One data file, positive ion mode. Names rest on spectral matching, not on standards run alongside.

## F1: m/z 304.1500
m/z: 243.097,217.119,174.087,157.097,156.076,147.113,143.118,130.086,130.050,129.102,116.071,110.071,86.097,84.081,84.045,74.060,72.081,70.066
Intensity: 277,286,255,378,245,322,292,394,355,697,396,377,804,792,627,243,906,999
ion: C10H15N2O5+ loss of C2H7NO,C9H17N2O4+ loss of C3H5NO2,C6H12N3O3+,C7H13N2O2+,C6H10N3O2+,C6H15N2O2+,C7H15N2O+,C6H12NO2+,C5H8NO3+,C6H13N2O+,C5H10NO2+,C5H8N3+,C5H12N+,C5H10N+,C4H6NO+,C3H8NO+,C4H10N+,C4H8N+
ID: C12H22N3O6+; most likely C12H21N3O6 as [M+H]+. No structure assigned. Observed at 21 s.

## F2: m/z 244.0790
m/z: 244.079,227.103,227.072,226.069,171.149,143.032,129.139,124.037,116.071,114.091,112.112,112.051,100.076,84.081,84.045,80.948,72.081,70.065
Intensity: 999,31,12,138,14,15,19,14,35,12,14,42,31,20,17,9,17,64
ion: precursor,-,-,C8H13NNaO5+ loss of H2O,-,C4H8NaO4+,-,C4H7NNaO2+,C5H10NO2+,C6H12NO+,-,-,C5H10NO+,C5H10N+,C4H6NO+,-,C4H10N+,C4H8N+
ID: C8H15NNaO6+; most likely C8H15NO6 as [M+Na]+. No structure assigned. Class: Organooxygen compounds. Observed at 17 s.
Possible structures for C8H15NO6 [M+Na]+ (probability): C=C(O)NC1C(O)OC(CO)C(O)C1O, p=9%; N-Acetyl-D-Mannosamine, CC(=O)NC(C=O)C(O)C(O)C(O)CO, p=4%; none of these, p=87%

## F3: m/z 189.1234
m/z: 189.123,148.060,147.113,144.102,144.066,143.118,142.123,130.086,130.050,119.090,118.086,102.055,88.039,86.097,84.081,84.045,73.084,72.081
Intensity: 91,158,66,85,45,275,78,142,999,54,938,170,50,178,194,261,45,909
ion: precursor,-,C6H15N2O2+ loss of C2H2O,C7H14NO2+ loss of CH3NO,C6H10NO3+ loss of C2H7N,C7H15N2O+ loss of CH2O2,-,C6H12NO2+ loss of C2H5NO,C5H8NO3+ loss of C3H9N,-,C5H12NO2+ loss of C3H5NO,C4H8NO2+ loss of C4H9NO,C3H6NO2+,C5H12N+,C5H10N+,C4H6NO+,-,C4H10N+
ID: C8H17N2O3+; most likely C8H16N2O3 as [M+H]+. No structure assigned. Class: Carboxylic acids and derivatives. Observed at 22 s.
Possible structures for C8H16N2O3 [M+H]+ (probability): Ala-Val, CC(N)C(=O)NC(C(=O)O)C(C)C, p=15%; 2-(3-aminopropanoylamino)-3-methylbutanoic acid, CC(C)C(NC(=O)CCN)C(=O)O, p=4%; none of these, p=81%

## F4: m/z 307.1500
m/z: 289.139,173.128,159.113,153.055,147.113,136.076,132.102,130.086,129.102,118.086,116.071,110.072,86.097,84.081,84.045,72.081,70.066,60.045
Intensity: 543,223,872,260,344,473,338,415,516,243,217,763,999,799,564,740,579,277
ion: C12H21N2O6+ loss of H2O,C8H17N2O2+,C7H15N2O2+,C8H9O3+,C6H15N2O2+,C8H10NO+,C6H14NO2+,C6H12NO2+,C6H13N2O+,C5H12NO2+,C5H10NO2+,-,C5H12N+,C5H10N+,C4H6NO+,C4H10N+,C4H8N+,C2H6NO+
ID: C12H23N2O7+; most likely C12H22N2O7 as [M+H]+. No structure assigned. Observed at 22 s.

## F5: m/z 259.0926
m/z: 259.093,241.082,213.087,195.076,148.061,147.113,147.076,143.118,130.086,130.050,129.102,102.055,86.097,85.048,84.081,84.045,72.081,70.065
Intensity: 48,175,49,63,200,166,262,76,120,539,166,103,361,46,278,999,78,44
ion: precursor,C10H13N2O5+ loss of H2O,C9H13N2O4+ loss of CH2O2,C9H11N2O3+ loss of CH2O2 + H2O,C5H10NO4+,-,C5H11N2O3+,C7H15N2O+,C6H12NO2+,C5H8NO3+,C6H13N2O+,C4H8NO2+,C5H12N+,-,C5H10N+,C4H6NO+,C4H10N+,C4H8N+
ID: Composition C10H15N2O6+; not identified further. Class: Carboxylic acids and derivatives. Observed at 22 s.

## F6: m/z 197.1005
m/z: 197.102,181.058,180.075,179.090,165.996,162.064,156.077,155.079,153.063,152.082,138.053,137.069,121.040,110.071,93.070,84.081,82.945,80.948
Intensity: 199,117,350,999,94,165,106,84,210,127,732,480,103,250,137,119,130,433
ion: precursor,-,C6H11N3NaO2+ loss of NH3,C6H12N4NaO+ loss of H2O,-,-,C6H10N3O2+ loss of H4NNa,C5H12N2NaO2+ loss of CH2N2,-,-,C5H9NNaO2+ loss of CH5N3,C5H10N2NaO+ loss of CH4N2O,-,C5H8N3+ loss of CH6NNaO2,-,-,-,-
ID: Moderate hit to Arginine, N=C(N)NCCCC(N)C(=O)O; C6H14N4O2 as [M+Na]+. The formula is firmer than the structure. Observed at 16 s.

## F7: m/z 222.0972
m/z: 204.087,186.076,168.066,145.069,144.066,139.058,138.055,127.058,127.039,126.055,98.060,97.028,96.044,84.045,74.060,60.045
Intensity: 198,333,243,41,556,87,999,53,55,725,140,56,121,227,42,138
ion: C8H14NO5+ loss of H2O,C8H12NO4+ loss of 2 H2O,C8H10NO3+ loss of 3 H2O,-,C6H10NO3+ loss of C2H6O3,-,C7H8NO2+ loss of CH8O4,-,C6H7O3+ loss of C2H9NO3,C6H8NO2+ loss of C2H8O4,C5H8NO+,C5H5O2+,C5H6NO+,C4H6NO+,-,C2H6NO+
ID: [M+H]+, C8H15NO6, OC1OC(CO)C(O)C(O)C1N=C(C)O, N-acetylglucosamine [level 2] Alternative with the same formula: N-Acetyl-D-Mannosamine (CC(=O)NC(C=O)C(O)C(O)C(O)CO). Belongs to Organooxygen compounds. Observed at 19 s.

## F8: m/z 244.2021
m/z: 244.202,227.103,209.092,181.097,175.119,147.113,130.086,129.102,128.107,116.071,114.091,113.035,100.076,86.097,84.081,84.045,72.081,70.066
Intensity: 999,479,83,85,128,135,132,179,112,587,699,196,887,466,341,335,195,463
ion: precursor,-,-,-,-,C6H15N2O2+ loss of C6H11N,C6H12NO2+,C6H13N2O+,C7H14NO+,C5H10NO2+,C6H12NO+,C4H5N2O2+,C5H10NO+,C5H12N+,C5H10N+,C4H6NO+,C4H10N+,C4H8N+
ID: Composition C12H26N3O2+; not identified further. Observed at 24 s.

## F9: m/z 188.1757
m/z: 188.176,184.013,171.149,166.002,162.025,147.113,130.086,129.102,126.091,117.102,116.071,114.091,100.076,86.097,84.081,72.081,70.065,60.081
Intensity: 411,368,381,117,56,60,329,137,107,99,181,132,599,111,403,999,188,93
ion: precursor,-,C9H19N2O+ loss of NH3,-,-,-,-,C6H13N2O+ loss of C3H9N,-,C5H13N2O+ loss of C4H9N,-,C6H12NO+ loss of C3H10N2,C5H10NO+ loss of C4H12N2,C5H12N+,C5H10N+,C4H10N+,C4H8N+,C3H10N+
ID: [M+H]+ of N1-Acetylspermidine (C9H21N3O); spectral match. C(CCNCCCCN)NC(C)=O. (Organic acids and derivatives > Carboximidic acids and derivatives). Observed at 16 s.

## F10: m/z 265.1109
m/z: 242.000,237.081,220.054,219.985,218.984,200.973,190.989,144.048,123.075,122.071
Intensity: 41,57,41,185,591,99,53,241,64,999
ion: -,C10H13N4OS+ loss of C2H4,C10H10N3OS+ loss of C2H7N,-,-,-,-,C6H10NOS+,-,C6H8N3+
ID: Composition C12H17N4OS+; not identified further. Class: Diazines. Observed at 14 s.

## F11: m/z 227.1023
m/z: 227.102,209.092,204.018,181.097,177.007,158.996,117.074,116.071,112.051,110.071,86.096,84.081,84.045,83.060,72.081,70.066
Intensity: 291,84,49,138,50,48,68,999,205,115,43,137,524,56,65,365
ion: precursor,C10H13N2O3+ loss of H2O,-,C9H13N2O2+ loss of CH2O2,-,-,-,C5H10NO2+,-,-,C5H12N+,C5H10N+,C4H6NO+,-,C4H10N+,C4H8N+
ID: C10H14N2O4, [M+H]+: PyroGlu-Pro or an isomer (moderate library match). O=C1CCC(C(=O)N2CCCC2C(=O)O)N1 Could also be carbidopa (CC(Cc1ccc(O)c(O)c1)(NN)C(=O)O). (Organic acids and derivatives > Carboxylic acids and derivatives). Observed at 20 s.

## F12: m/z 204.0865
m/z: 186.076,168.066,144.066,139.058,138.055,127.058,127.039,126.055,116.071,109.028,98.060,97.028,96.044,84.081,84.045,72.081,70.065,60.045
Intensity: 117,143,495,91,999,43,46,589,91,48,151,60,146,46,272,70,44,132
ion: C8H12NO4+ loss of H2O,C8H10NO3+ loss of 2 H2O,C6H10NO3+ loss of C2H4O2,-,C7H8NO2+ loss of CH6O3,-,C6H7O3+ loss of C2H7NO2,C6H8NO2+ loss of C2H6O3,C5H10NO2+ loss of C3H4O3,C6H5O2+ loss of C2H9NO3,C5H8NO+,C5H5O2+,C5H6NO+,C5H10N+,C4H6NO+,C4H10N+,C4H8N+,C2H6NO+
ID: Composition C8H14NO5+; not identified further. Observed at 19 s.

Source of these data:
Sample origin: Mus musculus
MS platform: Q Exactive
Preparation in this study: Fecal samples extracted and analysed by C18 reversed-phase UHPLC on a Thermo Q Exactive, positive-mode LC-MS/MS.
Time: before sleep disruption
Medium: high-fat diet
Material: feces
Strain: C57BL/6N
Treatment: sleep disruption
Method: C18 RP UHPLC, Q Exactive, positive mode
Latitude and longitude as deposited: 42.06 N, 87.67 W
Data set: ONR MouseStudy
